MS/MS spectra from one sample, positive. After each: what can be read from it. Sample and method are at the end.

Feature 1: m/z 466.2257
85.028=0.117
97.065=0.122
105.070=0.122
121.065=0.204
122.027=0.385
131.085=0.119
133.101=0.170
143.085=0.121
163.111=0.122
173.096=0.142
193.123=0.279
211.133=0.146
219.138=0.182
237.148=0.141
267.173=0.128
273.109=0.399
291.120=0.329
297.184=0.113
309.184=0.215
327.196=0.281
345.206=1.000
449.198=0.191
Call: Fragments: 345.206 C21H29O4+, 327.196 C21H27O3+, 309.184 C21H25O2+, 193.123 C12H17O2+, 122.027 C3H8NO2S+, 121.065 C8H9O+. Ion C24H36NO6S+, likely [M+H]+ of C24H35NO6S; structure open. Class: Steroids and steroid derivatives. Confidence 0.90. Elutes at 3.0 min.

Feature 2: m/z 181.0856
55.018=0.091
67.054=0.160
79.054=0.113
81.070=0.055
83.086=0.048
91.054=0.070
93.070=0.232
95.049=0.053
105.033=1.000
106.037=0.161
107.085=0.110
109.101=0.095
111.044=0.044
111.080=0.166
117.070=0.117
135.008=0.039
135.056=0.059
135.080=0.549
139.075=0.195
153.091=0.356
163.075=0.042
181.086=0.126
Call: Assigned ions: 135.080 C9H11O+, 105.033 C7H5O+. The ion is C10H13O3+. Confidence 1.00. Elutes at 3.0 min.

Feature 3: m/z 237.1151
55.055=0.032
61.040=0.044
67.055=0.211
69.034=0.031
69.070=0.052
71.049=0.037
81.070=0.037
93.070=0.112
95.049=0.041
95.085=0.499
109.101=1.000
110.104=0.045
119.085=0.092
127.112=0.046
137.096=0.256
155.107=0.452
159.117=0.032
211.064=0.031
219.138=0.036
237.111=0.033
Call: Fragment formulas: 155.107 C9H15O2+, 109.101 C8H13+, 95.085 C7H11+. Ion C10H21O4S+, likely [M+H]+ of C10H20O4S; structure open. Class: Hydroxy acids and derivatives. Confidence 0.93. Elutes at 3.0 min.
Chance of each structure for C10H20O4S [M+H]+: C[S+]([O-])CCCCCCC(O)CC(=O)O (in silico) 0.07; C[S+]([O-])CCCCCC(O)CCC(=O)O (in silico) 0.04; none of these 0.89

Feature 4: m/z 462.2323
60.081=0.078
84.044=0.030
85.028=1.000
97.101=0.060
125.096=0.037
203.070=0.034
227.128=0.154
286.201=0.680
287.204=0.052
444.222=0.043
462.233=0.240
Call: Main product ions: 286.201 C15H28NO4+, 227.128 C12H19O4+, 85.028 C4H5O2+. The ion is C21H36NO10+. Class: Fatty Acyls. Confidence 0.99. Elutes at 3.0 min.

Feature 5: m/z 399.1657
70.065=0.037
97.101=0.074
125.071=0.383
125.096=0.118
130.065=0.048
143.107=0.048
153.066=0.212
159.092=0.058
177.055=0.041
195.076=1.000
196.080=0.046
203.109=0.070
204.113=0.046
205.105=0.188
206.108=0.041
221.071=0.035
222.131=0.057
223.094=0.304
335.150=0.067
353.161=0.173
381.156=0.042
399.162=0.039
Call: Assigned ions: 353.161 C19H21N4O3+, 195.076 C9H11N2O3+, 153.066 C7H9N2O2+, 125.071 C6H9N2O+. Ion C20H23N4O5+, likely [M+H]+ of C20H22N4O5; structure open. Class: Carboxylic acids and derivatives. Confidence 0.99. Elutes at 3.0 min.
Chance of each structure for C20H22N4O5 [M+H]+: O=C(CC1NC(=O)C2CCCN2C1=O)NC(Cc1c[nH]c2ccccc12)C(=O)O (in silico) 0.21; none of these 0.79

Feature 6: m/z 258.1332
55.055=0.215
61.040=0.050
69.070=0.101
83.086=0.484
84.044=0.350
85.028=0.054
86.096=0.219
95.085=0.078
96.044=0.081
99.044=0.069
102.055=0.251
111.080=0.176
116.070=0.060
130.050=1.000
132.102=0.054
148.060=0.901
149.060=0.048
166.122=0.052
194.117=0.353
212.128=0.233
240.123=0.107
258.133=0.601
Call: Main product ions: 194.117 C11H16NO2+, 148.060 C5H10NO4+, 130.050 C5H8NO3+, 102.055 C4H8NO2+, 84.044 C4H6NO+, 83.086 C6H11+. Level 3: related to the [M+H]+ ion of Glu-C6:0, CCCCCC(=O)NC(CCC(=O)O)C(=O)O, with +C (+12.0000 Da). That gives C12H19NO5 ([M+H]+). The formula is firmer than the structure. Elutes at 3.0 min.

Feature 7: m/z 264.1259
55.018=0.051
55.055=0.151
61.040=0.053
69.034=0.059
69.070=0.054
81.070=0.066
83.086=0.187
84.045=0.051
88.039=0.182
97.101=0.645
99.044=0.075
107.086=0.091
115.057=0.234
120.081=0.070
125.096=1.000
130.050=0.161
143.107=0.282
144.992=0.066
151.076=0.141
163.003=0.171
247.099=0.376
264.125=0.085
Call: Fragments: 247.099 C11H19O4S+, 125.096 C8H13O+, 97.101 C7H13+. The ion is C11H22NO4S+. Class: Carboxylic acids and derivatives. Confidence 1.00. Elutes at 3.0 min.

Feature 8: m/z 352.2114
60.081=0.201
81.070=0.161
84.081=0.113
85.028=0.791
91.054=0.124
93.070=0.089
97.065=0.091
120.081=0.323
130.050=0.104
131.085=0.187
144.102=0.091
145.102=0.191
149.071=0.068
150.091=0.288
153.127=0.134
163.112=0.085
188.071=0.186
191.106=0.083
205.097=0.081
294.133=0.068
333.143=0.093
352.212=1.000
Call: Fragment formulas: 150.091 C9H12NO+, 120.081 C8H10N+, 85.028 C4H5O2+, 60.081 C3H10N+. The ion is C19H30NO5+. Class: Fatty Acyls. Confidence 0.99. Elutes at 3.0 min.
Chance of each structure for C19H29NO5 [M+H]+: CCC=CCC1C(=O)C=CC1CC(=O)OC(CC(=O)[O-])C[N+](C)(C)C (in silico) 0.06; none of these 0.94

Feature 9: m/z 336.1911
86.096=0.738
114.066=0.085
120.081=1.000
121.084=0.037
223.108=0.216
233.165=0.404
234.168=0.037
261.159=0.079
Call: Peaks explained: 233.165 C14H21N2O+, 120.081 C8H10N+, 86.096 C5H12N+. Ion C17H26N3O4+, likely [M+H]+ of C17H25N3O4; structure open. Class: Polypeptides. Confidence 1.00. Elutes at 3.0 min.
Chance of each structure for C17H25N3O4 [M+H]+: Ile-Phe-Gly, CCC(C)C(N)C(=O)NC(Cc1ccccc1)C(=O)NCC(=O)O 0.48; none of these 0.52

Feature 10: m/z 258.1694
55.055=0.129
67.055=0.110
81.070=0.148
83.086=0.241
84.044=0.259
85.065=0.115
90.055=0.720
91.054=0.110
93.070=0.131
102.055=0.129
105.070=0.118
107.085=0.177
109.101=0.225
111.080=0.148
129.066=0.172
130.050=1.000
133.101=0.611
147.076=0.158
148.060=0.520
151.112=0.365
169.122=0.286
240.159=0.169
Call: Fragment formulas: 169.122 C10H17O2+, 151.112 C10H15O+, 148.060 C5H10NO4+, 133.101 C10H13+, 130.050 C5H8NO3+, 90.055 C3H8NO2+. The ion is C13H24NO4+. Class: Carboxylic acids and derivatives. Confidence 0.99. Elutes at 3.0 min.

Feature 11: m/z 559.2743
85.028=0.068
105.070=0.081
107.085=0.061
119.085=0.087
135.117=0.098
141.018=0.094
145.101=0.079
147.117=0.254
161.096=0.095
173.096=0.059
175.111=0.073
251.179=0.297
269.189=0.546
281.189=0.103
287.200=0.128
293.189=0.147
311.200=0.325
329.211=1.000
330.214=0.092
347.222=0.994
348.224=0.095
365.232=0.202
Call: Ion C27H43O12+, likely [M+H]+ of C27H42O12; structure open. Class: Steroids and steroid derivatives. Confidence 0.95. Elutes at 3.1 min.

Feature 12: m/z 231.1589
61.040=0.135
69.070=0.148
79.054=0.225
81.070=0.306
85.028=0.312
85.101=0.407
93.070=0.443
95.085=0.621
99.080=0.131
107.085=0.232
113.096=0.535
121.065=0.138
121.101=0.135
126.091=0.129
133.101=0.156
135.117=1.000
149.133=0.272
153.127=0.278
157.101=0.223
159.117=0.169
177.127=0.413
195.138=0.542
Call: Assigned ions: 195.138 C12H19O2+, 135.117 C10H15+, 95.085 C7H11+. Ion C12H23O4+, likely [M+H]+ of C12H22O4; structure open. Confidence 0.98. Elutes at 3.1 min.

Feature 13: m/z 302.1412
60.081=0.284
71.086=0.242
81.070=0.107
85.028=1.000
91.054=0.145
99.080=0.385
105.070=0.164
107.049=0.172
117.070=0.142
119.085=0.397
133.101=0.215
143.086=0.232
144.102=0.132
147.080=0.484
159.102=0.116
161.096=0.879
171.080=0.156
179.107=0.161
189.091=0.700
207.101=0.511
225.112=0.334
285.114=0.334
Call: The ion is C14H24NO4S+. Confidence 0.92. Elutes at 3.1 min.

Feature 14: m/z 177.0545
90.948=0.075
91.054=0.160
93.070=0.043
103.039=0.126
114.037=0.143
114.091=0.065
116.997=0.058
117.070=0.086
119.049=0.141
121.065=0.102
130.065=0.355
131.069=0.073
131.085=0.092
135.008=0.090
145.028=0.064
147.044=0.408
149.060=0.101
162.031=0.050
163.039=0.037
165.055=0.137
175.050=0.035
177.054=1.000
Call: Peaks explained: 147.044 C9H7O2+, 91.054 C7H7+. The ion is C10H9O3+. Confidence 0.95. Elutes at 3.1 min.

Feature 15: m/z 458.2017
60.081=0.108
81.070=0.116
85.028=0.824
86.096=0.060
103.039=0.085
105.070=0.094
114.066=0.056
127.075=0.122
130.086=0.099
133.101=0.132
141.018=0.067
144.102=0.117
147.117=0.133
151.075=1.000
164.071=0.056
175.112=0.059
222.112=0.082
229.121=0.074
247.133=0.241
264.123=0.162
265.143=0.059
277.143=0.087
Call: Fragments: 151.075 C9H11O2+, 85.028 C4H5O2+. Ion C21H32NO10+, likely [M+NH4]+ of C21H28O10; structure open. Class: Organooxygen compounds. Confidence 0.96. Elutes at 3.1 min.
Chance of each structure for C21H28O10 [M+NH4]+: gamma-CEHC glucuronide, Cc1c(OC2OC(C(=O)O)C(O)C(O)C2O)cc2c(c1C)OC(C)(CCC(=O)O)CC2 0.22; none of these 0.78

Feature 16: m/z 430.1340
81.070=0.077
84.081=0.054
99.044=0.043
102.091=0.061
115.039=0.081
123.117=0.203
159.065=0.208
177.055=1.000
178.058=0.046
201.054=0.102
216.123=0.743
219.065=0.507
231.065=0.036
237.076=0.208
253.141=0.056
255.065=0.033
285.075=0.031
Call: Fragment formulas: 219.065 C12H11O4+, 216.123 C10H18NO4+, 177.055 C10H9O3+, 159.065 C7H11O4+. The ion is C18H24NO11+. Class: Organooxygen compounds. Confidence 1.00. Elutes at 3.1 min.

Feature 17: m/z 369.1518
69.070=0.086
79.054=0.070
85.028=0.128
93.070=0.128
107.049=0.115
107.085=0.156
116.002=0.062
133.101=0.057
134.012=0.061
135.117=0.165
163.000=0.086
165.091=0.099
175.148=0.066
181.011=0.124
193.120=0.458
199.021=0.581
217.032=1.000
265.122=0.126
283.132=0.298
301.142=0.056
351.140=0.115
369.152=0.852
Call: Assigned ions: 217.032 C6H10NaO7+, 199.021 C6H8NaO6+, 193.120 C10H18NaO2+, 135.117 C10H15+. Ion C16H26NaO8+, likely [M+Na]+ of C16H26O8; structure open. Confidence 0.94. Elutes at 3.1 min.

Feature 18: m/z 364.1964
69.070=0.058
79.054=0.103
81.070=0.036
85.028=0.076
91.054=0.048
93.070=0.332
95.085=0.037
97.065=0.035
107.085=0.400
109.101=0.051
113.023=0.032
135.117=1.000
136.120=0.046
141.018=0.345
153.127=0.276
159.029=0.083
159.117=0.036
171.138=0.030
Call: Fragments: 141.018 C6H5O4+, 135.117 C10H15+, 107.085 C8H11+. Ion C16H30NO8+, likely [M+NH4]+ of C16H26O8; structure open. Class: Organooxygen compounds. Confidence 0.96. Elutes at 3.1 min.

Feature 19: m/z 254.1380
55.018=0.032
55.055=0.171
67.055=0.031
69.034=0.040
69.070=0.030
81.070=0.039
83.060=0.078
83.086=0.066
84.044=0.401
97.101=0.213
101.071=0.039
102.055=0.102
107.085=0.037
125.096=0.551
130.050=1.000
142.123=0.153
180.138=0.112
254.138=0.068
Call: Fragment formulas: 130.050 C5H8NO3+, 125.096 C8H13O+, 84.044 C4H6NO+. The ion is C13H20NO4+. Class: Carboxylic acids and derivatives. Confidence 0.99. Elutes at 3.2 min.

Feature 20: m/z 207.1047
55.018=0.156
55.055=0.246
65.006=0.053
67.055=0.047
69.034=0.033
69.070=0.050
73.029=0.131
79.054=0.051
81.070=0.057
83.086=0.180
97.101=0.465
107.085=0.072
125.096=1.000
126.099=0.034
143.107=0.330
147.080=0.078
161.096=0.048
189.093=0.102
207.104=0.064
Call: Fragments: 125.096 C8H13O+, 97.101 C7H13+. The ion is C9H19O3S+. Confidence 0.97. Elutes at 3.2 min.

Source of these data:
Source: Homo sapiens
Instrument: Q Exactive
Preparation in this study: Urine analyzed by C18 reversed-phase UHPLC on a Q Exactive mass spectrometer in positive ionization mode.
Sample metadata: method: C18 RP-UHPLC positive mode, Q Exactive; clinical group: type 1 diabetes; material: urine
Title: SEED Grants - - Urine
Repository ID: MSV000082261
